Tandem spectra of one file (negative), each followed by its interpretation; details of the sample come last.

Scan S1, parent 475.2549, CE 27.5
59.0138,100.00 [C2H3O2-]
71.0139,8.10 [C3H3O2-]
73.0295,2.30
85.0295,3.20
89.0245,3.20
101.0244,6.10 [C4H5O3-]
113.0245,4.20 [C5H5O3-]
161.0453,7.60 [C6H9O5-]
345.1917,3.20
415.2340,6.80 [C21H35O8- loss of C2H4O2]
Ion formula C23H39O10-; adduct and structure open. Estimated probability 0.99.

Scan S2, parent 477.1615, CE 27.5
59.0138,100.00 [C2H3O2-]
61.9883,13.20
69.0346,8.40 [C4H5O-]
71.0138,93.21 [C3H3O2-]
72.9930,5.40 [C2HO3-]
73.0295,17.20 [C3H5O2-]
75.0086,3.90
81.0345,4.40 [C5H5O-]
83.0141,5.40 [C4H3O2-]
85.0295,14.29 [C4H5O2-]
87.0089,3.20
89.0245,93.12 [C3H5O3-]
95.0138,3.90
97.0294,12.30 [C5H5O2-]
99.0088,18.80 [C4H3O3-]
101.0245,27.29 [C4H5O3-]
113.0244,15.80 [C5H5O3-]
115.0400,6.20 [C5H7O3-]
119.0348,8.20 [C4H7O4-]
125.0245,42.09 [C6H5O3-]
131.0350,13.90 [C5H7O4-]
138.0559,3.80
143.0349,4.20 [C6H7O4-]
149.0457,9.40 [C5H9O5-]
153.0194,87.50 [C7H5O4-]
154.0239,3.50
161.0456,23.90 [C6H9O5-]
166.0633,5.00
168.0428,79.00 [C8H8O4-•]
179.0556,3.50
181.0870,5.80 [C10H13O3-]
183.0663,49.61 [C9H11O4-]
191.0558,7.80 [C7H11O6-]
233.0668,35.40 [C9H13O7-]
293.0878,26.81 [C11H17O9- loss of C9H12O4]
417.2138,3.30
Ion formula C20H29O13-; adduct and structure open. Class: Organooxygen compounds. Estimated probability 1.00.

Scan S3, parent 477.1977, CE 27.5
58.0059,3.60
59.0138,100.00 [C2H3O2-]
61.9883,6.10
71.0138,69.19 [C3H3O2-]
72.9929,5.30
73.0295,6.10 [C3H5O2-]
85.0295,12.30 [C4H5O2-]
87.0087,5.30 [C3H3O3-]
89.0244,87.79 [C3H5O3-]
93.0347,3.00
95.0138,4.10 [C5H3O2-]
101.0244,32.79 [C4H5O3-]
113.0245,29.10 [C5H5O3-]
119.0350,32.01 [C4H7O4-]
121.0296,16.30 [C7H5O2-]
123.0452,12.90
131.0356,3.80 [C5H7O4-]
135.0453,6.10 [C8H7O2-]
135.0817,5.60
138.0556,2.90
139.0401,8.40 [C7H7O3-]
143.0349,9.50 [C6H7O4-]
149.0451,4.40 [C5H9O5-]
149.0603,9.10 [C9H9O2-]
161.0458,11.30 [C6H9O5-]
163.0764,7.80
175.0759,3.00
179.0561,36.11 [C6H11O6-]
185.0601,3.60
193.0869,7.90
203.0713,10.30
221.0818,38.11
239.0917,7.20
297.1339,21.20
315.0141,4.40
477.1953,12.50 [C21H33O12- (precursor)]
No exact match. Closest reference: Kanokoside A, CC(C)CC(=O)OC1OC=C(COC2OC(CO)C(O)C(O)C2O)C2C3OC3C(O)(CO)C12 ([M+HCOO]- 521.1876), shifted by -43.9898 (-CO2). (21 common, 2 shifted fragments) So [M+HCOO]- of C20H32O10. The link is tentative. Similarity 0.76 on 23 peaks.

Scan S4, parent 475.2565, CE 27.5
59.0138,100.00 [C2H3O2-]
61.9883,9.00
69.0345,3.60
71.0138,10.10 [C3H3O2-]
72.9931,6.00 [C2HO3-]
73.0295,3.70
85.0294,3.80
89.0244,5.90 [C3H5O3-]
99.0087,2.60
101.0244,7.10 [C4H5O3-]
113.0245,4.30 [C5H5O3-]
119.0502,4.10 [C8H7O-]
135.9831,3.10
161.0456,4.30 [C6H9O5-]
185.0093,4.40 [C7H5O6-]
415.2319,9.80
Ion formula C23H39O10-; adduct and structure open. Estimated probability 0.99.

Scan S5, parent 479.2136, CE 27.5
59.0139,20.40 [C2H3O2-]
61.9884,8.20
71.0138,14.10 [C3H3O2-]
73.0296,3.70
75.0088,2.90
83.0138,3.20
85.0296,6.30 [C4H5O2-]
89.0244,3.70
101.0246,9.60 [C4H5O3-]
113.0246,4.70 [C5H5O3-]
135.0295,2.00
185.1187,2.90
199.1338,11.00 [C11H19O3-]
343.1753,2.30
361.1868,100.00 [C17H29O8- loss of C4H6O4]
362.1900,8.50
479.2101,28.49 [C21H35O12- (precursor)]
Ion formula C21H35O12-; adduct and structure open. Estimated probability 0.99.

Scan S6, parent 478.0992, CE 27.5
59.0138,11.90 [C2H3O2-]
61.9883,100.00
71.0138,3.40
268.0375,5.90
415.1036,6.40
Precursor ion composition C21H20NO12-; no structure assigned.

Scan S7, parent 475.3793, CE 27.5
59.0137,2.10 [C2H3O2-]
61.9884,0.80
65.9840,0.60
79.0905,0.70
175.8083,0.80
179.8368,0.70
328.9732,0.70
415.3586,0.90 [C28H47O2- loss of C2H4O2]
429.3737,1.10 [C29H49O2- loss of CH2O2]
431.3892,13.60 [C29H51O2- loss of CO2]
432.3936,1.80
475.3799,100.00 [C30H51O4- (precursor)]
Ion formula C30H51O4-; adduct and structure open. Estimated probability 1.00.

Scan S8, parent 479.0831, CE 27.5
59.0138,6.50
61.9883,4.70
71.0138,2.80
101.0244,2.20
107.0140,4.30
124.0166,3.20
125.0243,4.90 [C6H5O3-]
136.0165,2.40
137.0242,3.90 [C7H5O3-]
151.0036,16.89
152.0119,4.10
163.0038,4.10
164.0113,5.20
178.9985,18.10
214.0269,5.70
242.0219,5.90
243.0298,4.60 [C13H7O5-]
259.0241,6.90
270.0169,6.30
271.0247,42.21
272.0279,3.00
287.0196,20.90
288.0258,2.90
299.0192,11.90
316.0222,100.00
317.0291,32.40
318.0325,2.60
479.0829,82.42 [C21H19O13- (precursor)]
Neutral formula C21H20O13 ([M-H]-); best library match Myricetin-3-O-galactoside, SMILES c1c(-c2oc3cc(O)cc(O)c3c(=O)c2OC2OC(CO)C(O)C(O)C2O)cc(O)c(O)c1O. Regioisomers cannot be ruled out by MS2. Class: Flavonoids. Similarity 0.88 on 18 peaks.

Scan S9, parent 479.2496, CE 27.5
59.0138,100.00 [C2H3O2-]
71.0140,3.60
87.0451,3.20
101.0247,3.20
Ion formula C22H39O11-; adduct and structure open. Estimated probability 0.98.

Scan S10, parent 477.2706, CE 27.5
59.0138,100.00 [C2H3O2-]
61.9883,19.70
71.0138,13.50 [C3H3O2-]
73.0294,4.70 [C3H5O2-]
85.0295,5.70 [C4H5O2-]
87.0090,2.10
89.0244,6.00 [C3H5O3-]
99.0091,2.30
101.0245,10.10 [C4H5O3-]
113.0245,6.50 [C5H5O3-]
123.0457,2.00
134.0379,3.30
135.0451,4.10 [C8H7O2-]
159.0302,2.20
161.0457,11.70 [C6H9O5-]
165.0562,2.30
193.0506,6.60 [C10H9O4-]
243.0309,2.20
314.0442,2.30
417.2495,32.30 [C21H37O8- loss of C2H4O2]
418.2538,3.70
Ion formula C23H41O10-; adduct and structure open. Class: Prenol lipids. Estimated probability 0.99.

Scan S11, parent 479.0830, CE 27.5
59.0138,19.49 [C2H3O2-]
61.9883,8.60
65.0033,4.70 [C4HO-]
71.0138,10.80 [C3H3O2-]
83.0139,4.80 [C4H3O2-]
85.0294,4.10 [C4H5O2-]
89.0245,12.50 [C3H5O3-]
101.0245,6.40 [C4H5O3-]
107.0139,7.80
108.0217,6.90 [C6H4O2-•]
109.0295,9.60 [C6H5O2-]
123.0088,10.60
123.0453,4.30 [C7H7O2-]
124.0169,4.50 [C6H4O3-•]
125.0246,9.70 [C6H5O3-]
137.0247,7.50 [C7H5O3-]
139.0034,4.30
151.0036,37.21
163.0035,6.00
164.0115,15.10
165.0194,5.20 [C8H5O4-]
165.9916,4.40
175.0036,8.50
178.9989,6.70
192.0065,4.60
270.0172,5.30
271.0247,23.10
272.0690,5.60 [C15H12O5-•]
281.1404,4.80
287.0198,20.61
287.0921,22.40
299.0197,7.60
316.0222,39.99 [C15H8O8-•]
317.0296,25.71
317.1022,23.40
479.0823,100.00 [C21H19O13- (precursor)]
Ion formula C21H19O13-; adduct and structure open. Class: Flavonoids. Estimated probability 1.00.

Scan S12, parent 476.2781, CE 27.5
78.9590,8.10 [O3P-]
140.0117,2.20
214.0484,2.90
279.2327,100.00
280.2361,9.40
476.2780,8.80 [C23H43NO7P- (precursor)]
lysophosphatidylethanolamine; LPE 18:2; C23H44NO7P; [M-H]-.

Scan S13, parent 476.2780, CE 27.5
78.9591,32.30 [O3P-]
96.9694,2.00
140.0118,6.70 [C2H7NO4P-]
152.9960,3.30
171.0067,2.30
196.0378,11.20 [C5H11NO5P-]
214.0480,2.90
279.2328,100.00 [C18H31O2- loss of C5H12NO5P]
280.2365,7.80
476.2781,31.30 [C23H43NO7P- (precursor)]
Fragments are those of a lysophosphatidylethanolamine. Mass fits LPE 18:2, C23H44NO7P, as [M-H]-.

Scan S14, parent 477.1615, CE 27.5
58.0059,3.70
59.0138,98.00 [C2H3O2-]
61.9883,14.70
69.0347,8.20 [C4H5O-]
71.0138,100.00 [C3H3O2-]
72.9931,5.10 [C2HO3-]
73.0294,15.91 [C3H5O2-]
75.0086,4.50 [C2H3O3-]
81.0346,4.70 [C5H5O-]
83.0137,6.50 [C4H3O2-]
85.0294,19.70 [C4H5O2-]
87.0087,6.50 [C3H3O3-]
89.0244,95.02 [C3H5O3-]
95.0137,4.50 [C5H3O2-]
97.0296,13.50 [C5H5O2-]
99.0088,19.30 [C4H3O3-]
101.0244,29.10 [C4H5O3-]
113.0245,19.80 [C5H5O3-]
115.0399,7.10 [C5H7O3-]
119.0348,4.20 [C4H7O4-]
125.0244,46.09 [C6H5O3-]
131.0348,10.60 [C5H7O4-]
137.9963,5.30
143.0351,6.20 [C6H7O4-]
149.0455,12.30 [C5H9O5-]
153.0193,99.90 [C7H5O4-]
161.0456,27.59 [C6H9O5-]
166.0634,9.20
168.0428,91.41 [C8H8O4-•]
181.0871,10.60 [C10H13O3-]
183.0661,63.09 [C9H11O4-]
191.0560,11.30 [C7H11O6-]
233.0667,36.60 [C9H13O7-]
293.0875,27.10
345.1187,5.00
417.2119,3.80
Ion formula C20H29O13-; adduct and structure open. Class: Organooxygen compounds. Estimated probability 1.00.

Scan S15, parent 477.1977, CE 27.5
59.0138,100.00 [C2H3O2-]
60.9928,9.20 [CHO3-]
61.9883,21.90
71.0138,21.90 [C3H3O2-]
72.9931,8.10 [C2HO3-]
73.0295,11.60 [C3H5O2-]
75.0086,6.90 [C2H3O3-]
85.0295,10.30 [C4H5O2-]
87.0088,17.50 [C3H3O3-]
88.9881,65.28 [C2HO4-]
89.0245,34.30 [C3H5O3-]
99.0088,5.10 [C4H3O3-]
101.0244,12.20 [C4H5O3-]
102.9858,3.80
113.0245,10.10 [C5H5O3-]
134.0377,6.40
135.0297,5.80 [C4H7O5-]
135.0449,10.70 [C8H7O2-]
139.0765,8.90 [C8H11O2-]
153.0917,6.10 [C9H13O2-]
161.0452,6.90 [C6H9O5-]
165.0554,6.30 [C9H9O3-]
178.0268,4.10
193.0514,12.90 [C10H9O4-]
257.0088,28.39
258.0166,6.30
261.0037,18.60
274.0121,3.80
285.1237,4.10
311.0918,4.80
315.1110,6.00
315.1430,3.80
329.1128,6.20
359.1188,4.40
417.2479,7.90
477.1906,7.70
Ion formula C21H33O12-; adduct and structure open. Estimated probability 0.98.

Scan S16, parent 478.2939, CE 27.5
78.9591,100.00 [O3P-]
96.9697,7.50 [H2O4P-]
152.9958,16.00 [C3H6O5P-]
171.0064,18.40 [C3H8O6P-]
478.2939,58.01 [C23H45NO7P- (precursor)]
Ion C23H45NO7P-, likely [M-H]- of C23H46NO7P; structure open. Class: Glycerophospholipids. Estimated probability 0.99.
Ranked candidates for C23H46NO7P [M-H]-: GP-NAE 18:1, CCCCCCCCC=CCCCCCCCC(=O)NCCOP(=O)(O)OCC(O)CO 0.49 | CCCCCCCCC=CCCCCCCCC(=O)C(CN)OP(=O)(O)OCC(O)CO 0.08 | none of these 0.43

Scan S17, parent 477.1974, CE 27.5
59.0138,100.00 [C2H3O2-]
60.0172,2.90
60.9931,2.70
61.9883,17.40
69.0346,3.00
71.0137,18.20 [C3H3O2-]
72.9932,6.50 [C2HO3-]
73.0296,6.60 [C3H5O2-]
75.0088,3.60
85.0295,6.30 [C4H5O2-]
87.0088,9.20 [C3H3O3-]
88.9881,18.20 [C2HO4-]
89.0245,16.30 [C3H5O3-]
101.0245,9.50 [C4H5O3-]
107.0503,3.00
113.0245,6.20 [C5H5O3-]
119.0352,3.20
123.0449,3.10
134.0372,8.20
135.0302,3.40
135.0452,8.70 [C8H7O2-]
139.0764,4.80 [C8H11O2-]
153.0919,5.40 [C9H13O2-]
161.0456,6.50 [C6H9O5-]
165.0556,5.30 [C9H9O3-]
193.0506,8.10 [C10H9O4-]
197.0822,2.90
257.0089,6.50
261.0034,3.30
279.1230,2.70
311.0918,4.90
315.1078,4.30
315.1408,2.70
359.1196,2.40
417.2501,13.10
418.2530,2.50
Ion formula C21H33O12-; adduct and structure open. Estimated probability 0.98.

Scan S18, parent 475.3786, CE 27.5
59.0136,0.80 [C2H3O2-]
291.2335,2.60 [C19H31O2- loss of C11H20O2]
431.3899,5.80 [C29H51O2- loss of CO2]
432.3944,0.80
475.3794,100.00 [C30H51O4- (precursor)]
Ion formula C30H51O4-; adduct and structure open. Estimated probability 1.00.

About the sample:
Organism listed for the study: Euonymus alatus
Instrument: Q Exactive
Data set: Reference metabolome of Euonymus alatus, several tissues, redundant spectra removed
